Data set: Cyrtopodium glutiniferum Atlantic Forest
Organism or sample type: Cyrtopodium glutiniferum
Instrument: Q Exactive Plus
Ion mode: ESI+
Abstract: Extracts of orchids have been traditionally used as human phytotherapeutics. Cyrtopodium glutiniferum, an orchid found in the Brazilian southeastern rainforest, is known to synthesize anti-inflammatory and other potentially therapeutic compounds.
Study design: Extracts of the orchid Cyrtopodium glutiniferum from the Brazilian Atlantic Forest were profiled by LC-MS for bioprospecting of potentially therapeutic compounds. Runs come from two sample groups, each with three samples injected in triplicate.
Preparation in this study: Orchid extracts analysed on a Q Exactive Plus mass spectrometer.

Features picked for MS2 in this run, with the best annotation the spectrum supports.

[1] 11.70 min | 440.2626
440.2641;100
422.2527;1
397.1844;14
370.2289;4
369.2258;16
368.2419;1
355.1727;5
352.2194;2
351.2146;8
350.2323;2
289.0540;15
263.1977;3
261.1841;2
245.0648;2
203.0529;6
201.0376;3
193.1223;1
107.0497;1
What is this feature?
No annotation.

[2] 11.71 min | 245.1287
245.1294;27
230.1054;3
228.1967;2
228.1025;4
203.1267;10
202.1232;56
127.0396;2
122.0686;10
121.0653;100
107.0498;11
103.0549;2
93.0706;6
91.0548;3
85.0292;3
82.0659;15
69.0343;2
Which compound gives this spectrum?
Ion formula C14H17N2O2+; adduct and structure open.
Peak assignments: 245.1294 precursor | 202.1232 C13H16NO+ (loss of HNCO) | 121.0653 C8H9O+ (loss of C6H8N2O) | 107.0498 C7H7O+ (loss of C7H10N2O) | 93.0706 C7H9+ (loss of C7H8N2O2) | 82.0659 C5H8N+ (loss of C9H9NO2)

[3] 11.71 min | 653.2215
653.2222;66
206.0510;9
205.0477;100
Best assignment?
Likely formula C32H38O13 ([M+Na]+, ion C32H38NaO13+).
Peak assignments: 653.2222 precursor | 205.0477 C9H10NaO4+

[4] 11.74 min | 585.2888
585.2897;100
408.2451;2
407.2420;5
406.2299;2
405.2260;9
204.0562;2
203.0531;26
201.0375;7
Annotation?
Likely formula C27H46O12 ([M+Na]+, ion C27H46NaO12+).
Peak assignments: 585.2897 precursor | 407.2420 C21H36NaO6+ (loss of C6H10O6) | 405.2260 C21H34NaO6+ (loss of C6H12O6) | 203.0531 C6H12NaO6+ | 201.0375 C6H10NaO6+

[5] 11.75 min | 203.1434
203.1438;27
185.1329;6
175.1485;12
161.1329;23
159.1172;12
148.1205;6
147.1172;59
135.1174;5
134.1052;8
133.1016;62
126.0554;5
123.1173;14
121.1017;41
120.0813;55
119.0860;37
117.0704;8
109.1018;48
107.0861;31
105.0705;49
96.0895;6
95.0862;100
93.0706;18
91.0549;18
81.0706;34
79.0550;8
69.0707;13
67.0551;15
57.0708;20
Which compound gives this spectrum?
Precursor ion composition C14H19O+; no structure assigned.
Peak assignments: 203.1438 precursor | 185.1329 C14H17+ (loss of H2O) | 175.1485 C13H19+ (loss of CO) | 161.1329 C12H17+ (loss of C2H2O) | 159.1172 C12H15+ (loss of C2H4O) | 147.1172 C11H15+ (loss of C3H4O) | 135.1174 C10H15+ (loss of C4H4O) | 133.1016 C10H13+ (loss of C4H6O) | 123.1173 C9H15+ (loss of C5H4O) | 121.1017 C9H13+ (loss of C5H6O) | 119.0860 C9H11+ (loss of C5H8O) | 117.0704 C9H9+ (loss of C5H10O) | 109.1018 C8H13+ (loss of C6H6O) | 107.0861 C8H11+ (loss of C6H8O) | 105.0705 C8H9+ (loss of C6H10O) | 95.0862 C7H11+ (loss of C7H8O) | 93.0706 C7H9+ (loss of C7H10O) | 91.0549 C7H7+ (loss of C7H12O) | 81.0706 C6H9+ (loss of C8H10O) | 79.0550 C6H7+ (loss of C8H12O) | 69.0707 C5H9+ (loss of C9H10O) | 67.0551 C5H7+ (loss of C9H12O) | 57.0708 C4H9+ (loss of C10H10O)

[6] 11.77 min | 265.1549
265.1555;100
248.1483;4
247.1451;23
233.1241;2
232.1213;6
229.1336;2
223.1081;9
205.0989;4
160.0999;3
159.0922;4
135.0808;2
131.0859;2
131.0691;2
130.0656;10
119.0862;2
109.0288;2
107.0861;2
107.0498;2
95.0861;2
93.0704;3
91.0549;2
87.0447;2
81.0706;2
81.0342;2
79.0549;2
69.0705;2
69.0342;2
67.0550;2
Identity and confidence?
Ion formula C14H21N2O3+; adduct and structure open.
Peak assignments: 265.1555 precursor | 247.1451 C14H19N2O2+ (loss of H2O) | 232.1213 C13H16N2O2+• | 223.1081 C11H15N2O3+ (loss of C3H6) | 205.0989 C11H13N2O2+ (loss of C3H8O) | 160.0999 C10H12N2+• | 159.0922 C10H11N2+ (loss of C4H10O3) | 135.0808 C9H11O+ (loss of C5H10N2O2) | 131.0859 C10H11+ (loss of C4H10N2O3) | 130.0656 C9H8N+ (loss of C5H13NO3) | 119.0862 C9H11+ (loss of C5H10N2O3) | 109.0288 C6H5O2+ (loss of C8H16N2O) | 107.0861 C8H11+ (loss of C6H10N2O3) | 107.0498 C7H7O+ (loss of C7H14N2O2) | 95.0861 C7H11+ (loss of C7H10N2O3) | 93.0704 C7H9+ (loss of C7H12N2O3) | 91.0549 C7H7+ (loss of C7H14N2O3) | 87.0447 C4H7O2+ (loss of C10H14N2O) | 81.0706 C6H9+ (loss of C8H12N2O3) | 81.0342 C5H5O+ (loss of C9H16N2O2) | 79.0549 C6H7+ (loss of C8H14N2O3) | 69.0705 C5H9+ (loss of C9H12N2O3) | 69.0342 C4H5O+ (loss of C10H16N2O2) | 67.0550 C5H7+ (loss of C9H14N2O3)

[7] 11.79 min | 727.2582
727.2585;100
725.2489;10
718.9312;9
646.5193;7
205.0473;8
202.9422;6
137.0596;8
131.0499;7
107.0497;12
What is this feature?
No annotation.

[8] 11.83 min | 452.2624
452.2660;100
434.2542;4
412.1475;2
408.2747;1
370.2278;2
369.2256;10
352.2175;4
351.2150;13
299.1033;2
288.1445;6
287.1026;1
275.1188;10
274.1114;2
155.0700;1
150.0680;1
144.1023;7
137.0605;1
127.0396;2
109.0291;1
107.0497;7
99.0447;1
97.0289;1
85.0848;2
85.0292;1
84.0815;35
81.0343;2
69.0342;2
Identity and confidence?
Ion formula C22H39NNaO7+; adduct and structure open. This ion alone may not settle the call.
Peak assignments: 452.2660 precursor | 434.2542 C22H37NNaO6+ (loss of H2O) | 369.2256 C18H34NaO6+ (loss of C4H5NO) | 351.2150 C18H32NaO5+ (loss of C4H7NO2) | 144.1023 C7H14NO2+ | 127.0396 C6H7O3+ | 107.0497 C7H7O+ | 84.0815 C5H10N+ | 81.0343 C5H5O+ | 69.0342 C4H5O+

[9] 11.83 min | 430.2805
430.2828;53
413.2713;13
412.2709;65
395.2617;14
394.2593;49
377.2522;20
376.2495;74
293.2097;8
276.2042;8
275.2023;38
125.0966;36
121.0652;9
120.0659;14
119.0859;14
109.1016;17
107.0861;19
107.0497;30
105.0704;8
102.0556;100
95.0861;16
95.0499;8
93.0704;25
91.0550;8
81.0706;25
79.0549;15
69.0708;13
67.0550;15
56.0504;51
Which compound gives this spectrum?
Ion formula C22H40NO7+; adduct and structure open.
Peak assignments: 430.2828 precursor | 412.2709 C22H38NO6+ (loss of H2O) | 376.2495 C22H34NO4+ (loss of 3 H2O) | 125.0966 C8H13O+ | 121.0652 C8H9O+ | 120.0659 C4H10NO3+ | 119.0859 C9H11+ | 109.1016 C8H13+ | 107.0861 C8H11+ | 107.0497 C7H7O+ | 105.0704 C8H9+ | 102.0556 C4H8NO2+ | 95.0861 C7H11+ | 95.0499 C6H7O+ | 93.0704 C7H9+ | 91.0550 C7H7+ | 81.0706 C6H9+ | 79.0549 C6H7+ | 69.0708 C5H9+ | 67.0550 C5H7+ | 56.0504 C3H6N+

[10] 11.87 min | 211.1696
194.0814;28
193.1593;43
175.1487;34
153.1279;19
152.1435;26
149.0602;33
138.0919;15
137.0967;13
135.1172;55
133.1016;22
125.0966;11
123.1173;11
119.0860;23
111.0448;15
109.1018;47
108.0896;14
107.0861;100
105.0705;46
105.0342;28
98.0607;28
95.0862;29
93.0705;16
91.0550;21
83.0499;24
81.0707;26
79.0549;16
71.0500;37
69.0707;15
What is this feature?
Ion formula C13H23O2+; adduct and structure open.
Peak assignments: 193.1593 C13H21O+ (loss of H2O) | 175.1487 C13H19+ (loss of 2 H2O) | 153.1279 C10H17O+ (loss of C3H6O) | 137.0967 C9H13O+ (loss of C4H10O) | 135.1172 C10H15+ (loss of C3H8O2) | 133.1016 C10H13+ (loss of C3H10O2) | 125.0966 C8H13O+ (loss of C5H10O) | 123.1173 C9H15+ (loss of C4H8O2) | 111.0448 C6H7O2+ (loss of C7H16) | 109.1018 C8H13+ (loss of C5H10O2) | 107.0861 C8H11+ (loss of C5H12O2) | 105.0705 C8H9+ (loss of C5H14O2) | 95.0862 C7H11+ (loss of C6H12O2) | 93.0705 C7H9+ (loss of C6H14O2) | 91.0550 C7H7+ (loss of C6H16O2) | 83.0499 C5H7O+ (loss of C8H16O) | 81.0707 C6H9+ (loss of C7H14O2) | 79.0549 C6H7+ (loss of C7H16O2) | 71.0500 C4H7O+ (loss of C9H16O) | 69.0707 C5H9+ (loss of C8H14O2)

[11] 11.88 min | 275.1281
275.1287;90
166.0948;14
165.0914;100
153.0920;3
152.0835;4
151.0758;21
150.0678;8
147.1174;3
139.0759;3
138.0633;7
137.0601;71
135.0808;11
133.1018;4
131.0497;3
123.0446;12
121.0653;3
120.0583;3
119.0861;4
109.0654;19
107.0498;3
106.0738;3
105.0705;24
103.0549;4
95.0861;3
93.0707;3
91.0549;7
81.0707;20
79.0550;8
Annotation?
Ion formula C16H19O4+; adduct and structure open.
Peak assignments: 275.1287 precursor | 165.0914 C10H13O2+ (loss of C6H6O2) | 151.0758 C9H11O2+ (loss of C7H8O2) | 137.0601 C8H9O2+ (loss of C8H10O2) | 135.0808 C9H11O+ (loss of C7H8O3) | 123.0446 C7H7O2+ (loss of C9H12O2) | 109.0654 C7H9O+ (loss of C9H10O3) | 105.0705 C8H9+ (loss of C8H10O4) | 91.0549 C7H7+ (loss of C9H12O4) | 81.0707 C6H9+ (loss of C10H10O4) | 79.0550 C6H7+ (loss of C10H12O4)

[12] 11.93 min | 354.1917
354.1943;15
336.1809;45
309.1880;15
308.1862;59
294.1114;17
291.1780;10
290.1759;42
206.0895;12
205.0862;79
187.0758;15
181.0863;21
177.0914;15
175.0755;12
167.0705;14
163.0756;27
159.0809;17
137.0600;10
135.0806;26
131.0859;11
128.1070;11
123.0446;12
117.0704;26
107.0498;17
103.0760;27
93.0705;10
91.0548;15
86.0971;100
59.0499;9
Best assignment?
Likely formula C18H27NO6 ([M+H]+, ion C18H28NO6+). Class: Carboxylic acids and derivatives.
Possible structures for C18H27NO6 [M+H]+ (probability): CCC(C)C(NC(=O)CC1CCC(=O)C1CC=CCC(=O)O)C(=O)O: 0.47 | something else: 0.53
Peak assignments: 354.1943 precursor | 308.1862 C17H26NO4+ (loss of CH2O2) | 294.1114 C15H18O6+• | 290.1759 C17H24NO3+ (loss of CH2O2 + H2O) | 205.0862 C12H13O3+ (loss of C6H15NO3) | 187.0758 C12H11O2+ (loss of C6H17NO4) | 181.0863 C10H13O3+ (loss of C8H15NO3) | 177.0914 C11H13O2+ (loss of C7H15NO4) | 175.0755 C11H11O2+ (loss of C7H17NO4) | 167.0705 C9H11O3+ (loss of C9H17NO3) | 163.0756 C10H11O2+ (loss of C8H17NO4) | 159.0809 C11H11O+ (loss of C7H17NO5) | 137.0600 C8H9O2+ | 135.0806 C9H11O+ | 131.0859 C10H11+ | 128.1070 C7H14NO+ | 123.0446 C7H7O2+ | 117.0704 C9H9+ | 107.0498 C7H7O+ | 103.0760 C5H11O2+ | 93.0705 C7H9+ | 91.0548 C7H7+ | 86.0971 C5H12N+ | 59.0499 C3H7O+

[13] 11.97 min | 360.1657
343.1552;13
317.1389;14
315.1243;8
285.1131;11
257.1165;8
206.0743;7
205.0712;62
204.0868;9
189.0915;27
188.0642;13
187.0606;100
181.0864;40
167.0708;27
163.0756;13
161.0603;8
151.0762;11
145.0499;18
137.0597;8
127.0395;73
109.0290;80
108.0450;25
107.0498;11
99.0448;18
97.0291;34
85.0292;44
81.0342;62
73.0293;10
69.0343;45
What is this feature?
Ion formula C16H26NO8+; adduct and structure open.
Peak assignments: 205.0712 C8H13O6+ (loss of C8H13NO2) | 204.0868 C8H14NO5+ (loss of C8H12O3) | 189.0915 C12H13O2+ (loss of C4H13NO6) | 187.0606 C8H11O5+ (loss of C8H15NO3) | 181.0864 C10H13O3+ (loss of C6H13NO5) | 167.0708 C9H11O3+ (loss of C7H15NO5) | 163.0756 C10H11O2+ (loss of C6H15NO6) | 161.0603 C10H9O2+ (loss of C6H17NO6) | 151.0762 C9H11O2+ | 145.0499 C6H9O4+ | 137.0597 C8H9O2+ | 127.0395 C6H7O3+ | 109.0290 C6H5O2+ | 107.0498 C7H7O+ | 99.0448 C5H7O2+ | 97.0291 C5H5O2+ | 85.0292 C4H5O2+ | 81.0342 C5H5O+ | 73.0293 C3H5O2+ | 69.0343 C4H5O+

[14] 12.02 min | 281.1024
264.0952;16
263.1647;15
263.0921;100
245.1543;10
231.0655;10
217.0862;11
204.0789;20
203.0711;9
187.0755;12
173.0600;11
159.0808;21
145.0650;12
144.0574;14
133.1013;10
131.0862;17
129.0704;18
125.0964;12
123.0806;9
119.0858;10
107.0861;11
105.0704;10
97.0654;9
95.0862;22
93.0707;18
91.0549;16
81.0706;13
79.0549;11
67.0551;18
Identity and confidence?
Likely formula C14H16O6 ([M+H]+, ion C14H17O6+).
Possible structures for C14H16O6 [M+H]+ (probability): Zhepeiresinol, COc1cc(C2OCC3C(=O)OCC32)cc(OC)c1O: 0.07 | CC12OC3(C)C4C(=O)OC1C1(C)OC4(C)C3C(=O)OC21: 0.04 | something else: 0.89
Peak assignments: 263.0921 C14H15O5+ (loss of H2O) | 231.0655 C13H11O4+ (loss of CH6O2) | 217.0862 C13H13O3+ (loss of CH2O2 + H2O) | 204.0789 C12H12O3+• | 203.0711 C12H11O3+ (loss of C2H6O3) | 187.0755 C12H11O2+ (loss of C2H6O4) | 173.0600 C11H9O2+ (loss of C3H8O4) | 159.0808 C11H11O+ (loss of C3H6O5) | 145.0650 C10H9O+ (loss of C4H8O5) | 144.0574 C10H8O+• | 133.1013 C10H13+ (loss of C4H4O6) | 131.0862 C10H11+ (loss of C4H6O6) | 129.0704 C10H9+ (loss of C4H8O6) | 125.0964 C8H13O+ (loss of C6H4O5) | 123.0806 C8H11O+ (loss of C6H6O5) | 119.0858 C9H11+ (loss of C5H6O6) | 107.0861 C8H11+ (loss of C6H6O6) | 105.0704 C8H9+ (loss of C6H8O6) | 97.0654 C6H9O+ (loss of C8H8O5) | 95.0862 C7H11+ (loss of C7H6O6) | 93.0707 C7H9+ (loss of C7H8O6) | 91.0549 C7H7+ (loss of C7H10O6) | 81.0706 C6H9+ | 79.0549 C6H7+ | 67.0551 C5H7+

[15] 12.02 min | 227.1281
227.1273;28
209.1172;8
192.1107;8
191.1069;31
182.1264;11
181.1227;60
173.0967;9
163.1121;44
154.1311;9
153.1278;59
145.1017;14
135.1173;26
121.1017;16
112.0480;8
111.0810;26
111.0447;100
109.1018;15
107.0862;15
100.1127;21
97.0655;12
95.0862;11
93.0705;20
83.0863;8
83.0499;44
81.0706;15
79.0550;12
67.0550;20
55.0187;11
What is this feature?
Ion formula C12H19O4+; adduct and structure open. Possibly formed in the source.
Peak assignments: 227.1273 precursor | 191.1069 C12H15O2+ (loss of 2 H2O) | 181.1227 C11H17O2+ (loss of CH2O2) | 173.0967 C12H13O+ (loss of 3 H2O) | 163.1121 C11H15O+ (loss of CH2O2 + H2O) | 153.1278 C10H17O+ (loss of C2H2O3) | 145.1017 C11H13+ (loss of CH6O4) | 135.1173 C10H15+ (loss of C2H4O4) | 121.1017 C9H13+ (loss of C3H6O4) | 111.0810 C7H11O+ (loss of C5H8O3) | 111.0447 C6H7O2+ (loss of C6H12O2) | 109.1018 C8H13+ (loss of C4H6O4) | 107.0862 C8H11+ (loss of C4H8O4) | 97.0655 C6H9O+ (loss of C6H10O3) | 95.0862 C7H11+ (loss of C5H8O4) | 93.0705 C7H9+ (loss of C5H10O4) | 83.0863 C6H11+ (loss of C6H8O4) | 83.0499 C5H7O+ (loss of C7H12O3) | 81.0706 C6H9+ (loss of C6H10O4) | 79.0550 C6H7+ (loss of C6H12O4) | 67.0550 C5H7+ (loss of C7H12O4) | 55.0187 C3H3O+ (loss of C9H16O3)

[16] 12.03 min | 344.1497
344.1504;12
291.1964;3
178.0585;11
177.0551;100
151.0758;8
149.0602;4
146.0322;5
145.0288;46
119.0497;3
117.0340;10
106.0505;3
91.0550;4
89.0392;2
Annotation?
[M+H]+ of n-feruloyl-3-methoxytyramine (C19H21NO5); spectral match. COc1cc(C=CC(O)=NCCc2ccc(O)c(OC)c2)ccc1O.
Peak assignments: 344.1504 precursor | 177.0551 C10H9O3+ (loss of C9H13NO2) | 151.0758 C9H11O2+ (loss of C10H11NO3) | 149.0602 C9H9O2+ (loss of C10H13NO3) | 145.0288 C9H5O2+ (loss of C10H17NO3) | 119.0497 C8H7O+ | 117.0340 C8H5O+

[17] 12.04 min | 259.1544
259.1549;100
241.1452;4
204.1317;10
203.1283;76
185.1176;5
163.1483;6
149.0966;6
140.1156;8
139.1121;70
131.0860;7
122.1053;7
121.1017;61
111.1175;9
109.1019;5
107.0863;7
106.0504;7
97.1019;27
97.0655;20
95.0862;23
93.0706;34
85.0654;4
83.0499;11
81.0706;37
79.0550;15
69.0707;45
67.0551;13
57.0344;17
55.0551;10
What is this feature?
Ion formula C13H23O5+; adduct and structure open.
Peak assignments: 259.1549 precursor | 241.1452 C13H21O4+ (loss of H2O) | 203.1283 C10H19O4+ (loss of C3H4O) | 185.1176 C10H17O3+ (loss of C3H6O2) | 163.1483 C12H19+ (loss of CH4O5) | 149.0966 C10H13O+ (loss of C3H10O4) | 139.1121 C9H15O+ (loss of C4H8O4) | 131.0860 C10H11+ (loss of C3H12O5) | 121.1017 C9H13+ (loss of C4H10O5) | 111.1175 C8H15+ (loss of C5H8O5) | 109.1019 C8H13+ (loss of C5H10O5) | 107.0863 C8H11+ (loss of C5H12O5) | 97.1019 C7H13+ (loss of C6H10O5) | 97.0655 C6H9O+ (loss of C7H14O4) | 95.0862 C7H11+ (loss of C6H12O5) | 93.0706 C7H9+ (loss of C6H14O5) | 85.0654 C5H9O+ (loss of C8H14O4) | 83.0499 C5H7O+ (loss of C8H16O4) | 81.0706 C6H9+ (loss of C7H14O5) | 79.0550 C6H7+ (loss of C7H16O5) | 69.0707 C5H9+ (loss of C8H14O5) | 67.0551 C5H7+ (loss of C8H16O5) | 57.0344 C3H5O+ | 55.0551 C4H7+

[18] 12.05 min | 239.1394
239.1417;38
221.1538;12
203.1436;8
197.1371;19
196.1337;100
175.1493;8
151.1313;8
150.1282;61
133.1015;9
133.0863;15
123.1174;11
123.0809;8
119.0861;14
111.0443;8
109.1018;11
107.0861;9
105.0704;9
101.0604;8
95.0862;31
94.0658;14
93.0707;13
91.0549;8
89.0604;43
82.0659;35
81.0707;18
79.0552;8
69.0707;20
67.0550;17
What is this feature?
Likely formula C12H18N2O3 ([M+H]+, ion C12H19N2O3+).
Peak assignments: 239.1417 precursor | 196.1337 C11H18NO2+ (loss of HNCO) | 150.1282 C10H16N+ (loss of C2H3NO3) | 133.1015 C10H13+ (loss of C2H6N2O3) | 123.1174 C9H15+ (loss of C3H4N2O3) | 123.0809 C8H11O+ (loss of C4H8N2O2) | 119.0861 C9H11+ (loss of C3H8N2O3) | 111.0443 C6H7O2+ (loss of C6H12N2O) | 109.1018 C8H13+ (loss of C4H6N2O3) | 107.0861 C8H11+ (loss of C4H8N2O3) | 105.0704 C8H9+ (loss of C4H10N2O3) | 101.0604 C5H9O2+ (loss of C7H10N2O) | 95.0862 C7H11+ (loss of C5H8N2O3) | 94.0658 C6H8N+ (loss of C6H11NO3) | 93.0707 C7H9+ (loss of C5H10N2O3) | 91.0549 C7H7+ (loss of C5H12N2O3) | 82.0659 C5H8N+ (loss of C7H11NO3) | 81.0707 C6H9+ (loss of C6H10N2O3) | 79.0552 C6H7+ (loss of C6H12N2O3) | 69.0707 C5H9+ (loss of C7H10N2O3) | 67.0550 C5H7+ (loss of C7H12N2O3)

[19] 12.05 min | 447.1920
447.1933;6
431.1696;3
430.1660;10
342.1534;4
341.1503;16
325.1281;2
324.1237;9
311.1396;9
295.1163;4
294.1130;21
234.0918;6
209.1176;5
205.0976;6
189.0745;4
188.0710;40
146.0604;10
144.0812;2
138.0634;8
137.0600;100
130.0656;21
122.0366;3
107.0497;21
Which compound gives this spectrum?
Likely formula C26H26N2O5 ([M+H]+, ion C26H27N2O5+).
Peak assignments: 447.1933 precursor | 430.1660 C26H24NO5+ (loss of NH3) | 341.1503 C19H21N2O4+ (loss of C7H6O) | 324.1237 C19H18NO4+ (loss of C7H9NO) | 311.1396 C18H19N2O3+ (loss of C8H8O2) | 294.1130 C18H16NO3+ (loss of C8H11NO2) | 234.0918 C16H12NO+ | 209.1176 C12H17O3+ | 205.0976 C11H13N2O2+ | 188.0710 C11H10NO2+ | 146.0604 C9H8NO+ | 137.0600 C8H9O2+ | 130.0656 C9H8N+ | 107.0497 C7H7O+

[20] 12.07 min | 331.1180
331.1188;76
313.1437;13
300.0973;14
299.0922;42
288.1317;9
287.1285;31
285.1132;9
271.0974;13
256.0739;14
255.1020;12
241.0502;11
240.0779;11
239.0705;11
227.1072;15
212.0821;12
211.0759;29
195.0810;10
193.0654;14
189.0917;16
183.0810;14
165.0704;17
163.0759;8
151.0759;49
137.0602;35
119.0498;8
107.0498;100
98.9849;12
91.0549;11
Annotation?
Likely formula C18H18O6 ([M+H]+, ion C18H19O6+).
Peak assignments: 331.1188 precursor | 299.0922 C17H15O5+ (loss of CH4O) | 287.1285 C17H19O4+ (loss of CO2) | 285.1132 C17H17O4+ (loss of CH2O2) | 271.0974 C16H15O4+ (loss of C2H4O2) | 256.0739 C15H12O4+• | 255.1020 C16H15O3+ (loss of C2H4O3) | 241.0502 C14H9O4+ (loss of C4H10O2) | 239.0705 C15H11O3+ (loss of C3H8O3) | 227.1072 C15H15O2+ (loss of C3H4O4) | 211.0759 C14H11O2+ (loss of C4H8O4) | 195.0810 C14H11O+ (loss of C4H8O5) | 193.0654 C14H9O+ (loss of C4H10O5) | 189.0917 C12H13O2+ (loss of C6H6O4) | 183.0810 C13H11O+ (loss of C5H8O5) | 165.0704 C13H9+ (loss of C5H10O6) | 163.0759 C10H11O2+ (loss of C8H8O4) | 151.0759 C9H11O2+ (loss of C9H8O4) | 137.0602 C8H9O2+ (loss of C10H10O4) | 119.0498 C8H7O+ | 107.0498 C7H7O+ | 91.0549 C7H7+

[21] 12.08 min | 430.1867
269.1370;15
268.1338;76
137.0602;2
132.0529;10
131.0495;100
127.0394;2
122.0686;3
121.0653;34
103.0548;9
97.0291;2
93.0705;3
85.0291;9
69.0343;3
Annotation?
Likely formula C23H27NO7 ([M+H]+, ion C23H28NO7+).
Possible structures for C23H27NO7 [M+H]+ (probability): O=C(C=Cc1ccccc1)NCCc1ccc(OC2OC(CO)C(O)C(O)C2O)cc1 (in silico): 0.19 | something else: 0.81
Peak assignments: 268.1338 C17H18NO2+ (loss of C6H10O5) | 131.0495 C9H7O+ | 121.0653 C8H9O+ | 103.0548 C8H7+ | 85.0291 C4H5O2+

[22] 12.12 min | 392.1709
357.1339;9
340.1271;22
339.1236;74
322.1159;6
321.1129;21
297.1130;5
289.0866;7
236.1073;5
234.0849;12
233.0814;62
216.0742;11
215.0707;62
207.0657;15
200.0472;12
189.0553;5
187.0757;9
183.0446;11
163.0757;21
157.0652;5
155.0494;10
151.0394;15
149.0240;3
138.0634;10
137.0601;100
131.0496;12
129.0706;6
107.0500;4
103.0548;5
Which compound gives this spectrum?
Likely formula C20H22O7 ([M+NH4]+, ion C20H26NO7+).
Possible structures for C20H22O7 [M+NH4]+ (probability): Hydroxymatairesinol, COc1cc(CC2C(=O)OCC2C(O)c2ccc(O)c(OC)c2)ccc1O: 0.12 | COc1cc(CC2COC(=O)C2C(O)c2ccc(O)c(OC)c2)ccc1O: 0.05 | something else: 0.83
Peak assignments: 339.1236 C20H19O5+ (loss of 2 H2O + NH3) | 321.1129 C20H17O4+ (loss of H9NO3) | 297.1130 C18H17O4+ (loss of C2H9NO3) | 289.0866 C19H13O3+ (loss of CH13NO4) | 233.0814 C13H13O4+ (loss of C7H13NO3) | 215.0707 C13H11O3+ (loss of C7H15NO4) | 207.0657 C11H11O4+ (loss of C9H15NO3) | 200.0472 C12H8O3+• | 189.0553 C11H9O3+ | 187.0757 C12H11O2+ | 183.0446 C12H7O2+ | 163.0757 C10H11O2+ | 157.0652 C11H9O+ | 155.0494 C11H7O+ | 151.0394 C8H7O3+ | 137.0601 C8H9O2+ | 131.0496 C9H7O+ | 129.0706 C10H9+ | 107.0500 C7H7O+ | 103.0548 C8H7+
